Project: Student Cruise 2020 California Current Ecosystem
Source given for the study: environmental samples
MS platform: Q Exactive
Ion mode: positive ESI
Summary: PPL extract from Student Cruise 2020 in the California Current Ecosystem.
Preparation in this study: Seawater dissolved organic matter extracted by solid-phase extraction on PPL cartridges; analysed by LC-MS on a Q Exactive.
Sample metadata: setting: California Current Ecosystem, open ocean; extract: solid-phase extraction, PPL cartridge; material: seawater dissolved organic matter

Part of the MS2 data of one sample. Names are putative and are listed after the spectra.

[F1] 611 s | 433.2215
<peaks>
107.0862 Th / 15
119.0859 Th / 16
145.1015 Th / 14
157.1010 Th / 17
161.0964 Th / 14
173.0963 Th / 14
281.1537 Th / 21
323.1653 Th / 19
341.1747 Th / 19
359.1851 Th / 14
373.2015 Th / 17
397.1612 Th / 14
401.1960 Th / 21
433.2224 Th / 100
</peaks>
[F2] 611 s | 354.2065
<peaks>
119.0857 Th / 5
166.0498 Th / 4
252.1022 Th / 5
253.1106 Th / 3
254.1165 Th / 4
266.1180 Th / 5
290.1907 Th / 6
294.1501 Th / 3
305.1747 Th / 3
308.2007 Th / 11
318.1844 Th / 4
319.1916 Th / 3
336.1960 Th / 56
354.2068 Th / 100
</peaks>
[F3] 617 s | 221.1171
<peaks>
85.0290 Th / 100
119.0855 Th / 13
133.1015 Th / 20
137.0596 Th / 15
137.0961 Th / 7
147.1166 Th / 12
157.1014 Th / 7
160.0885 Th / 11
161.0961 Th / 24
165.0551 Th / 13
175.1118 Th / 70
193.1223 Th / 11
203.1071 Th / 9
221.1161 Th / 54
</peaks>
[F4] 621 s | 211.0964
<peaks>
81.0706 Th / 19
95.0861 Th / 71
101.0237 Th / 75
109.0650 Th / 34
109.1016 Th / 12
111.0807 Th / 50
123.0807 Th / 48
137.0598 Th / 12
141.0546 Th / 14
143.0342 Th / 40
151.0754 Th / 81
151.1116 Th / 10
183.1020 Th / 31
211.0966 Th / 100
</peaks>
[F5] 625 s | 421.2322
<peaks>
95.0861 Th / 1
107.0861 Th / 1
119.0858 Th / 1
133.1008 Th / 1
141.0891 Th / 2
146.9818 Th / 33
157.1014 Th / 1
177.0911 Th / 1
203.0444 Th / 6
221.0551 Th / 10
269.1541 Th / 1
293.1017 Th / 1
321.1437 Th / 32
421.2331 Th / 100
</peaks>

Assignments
F1 (433.2215): The ion is C24H33O7+.
Peak formulas, by exact mass: m/z 433.2224 C24H33O7+ precursor; m/z 401.1960 C23H29O6+; m/z 373.2015 C22H29O5+; m/z 341.1747 C21H25O4+; m/z 323.1653 C21H23O3+; m/z 281.1537 C19H21O2+; m/z 173.0963 C12H13O+; m/z 161.0964 C11H13O+; m/z 157.1010 C12H13+; m/z 145.1015 C11H13+; m/z 119.0859 C9H11+; m/z 107.0862 C8H11+
F2 (354.2065): The ion is C22H28NO3+. Estimated probability 1.00.
Peak formulas, by exact mass: m/z 354.2068 C22H28NO3+ precursor; m/z 336.1960 C22H26NO2+; m/z 294.1501 C19H20NO2+; m/z 290.1907 C21H24N+; m/z 266.1180 C17H16NO2+; m/z 252.1022 C16H14NO2+; m/z 166.0498 C8H8NO3+; m/z 119.0857 C9H11+
F3 (221.1171): Not annotated.
F4 (211.0964): The ion is C11H15O4+. Estimated probability 1.00.
Peak formulas, by exact mass: m/z 211.0966 C11H15O4+ precursor; m/z 183.1020 C10H15O3+; m/z 151.0754 C9H11O2+; m/z 143.0342 C6H7O4+; m/z 141.0546 C7H9O3+; m/z 137.0598 C8H9O2+; m/z 123.0807 C8H11O+; m/z 111.0807 C7H11O+; m/z 109.1016 C8H13+; m/z 109.0650 C7H9O+; m/z 101.0237 C4H5O3+; m/z 95.0861 C7H11+; m/z 81.0706 C6H9+
F5 (421.2322): Ion C18H39NaO7P+, likely [M+Na]+ of C18H39O7P; structure open. Class: Organic phosphoric acids and derivatives.
Peak formulas, by exact mass: m/z 421.2331 C18H39NaO7P+ precursor; m/z 321.1437 C12H27NaO6P+; m/z 221.0551 C6H15NaO5P+; m/z 203.0444 C6H13NaO4P+; m/z 146.9818 C2H5NaO4P+; m/z 141.0891 C6H14NaO2+; m/z 107.0861 C8H11+
Candidates for C18H39O7P [M+Na]+, with the chance of each: Tri(butoxyethyl)phosphate, CCCCOCCOP(=O)(OCCOCCCC)OCCOCCCC: 17%; something else: 83%
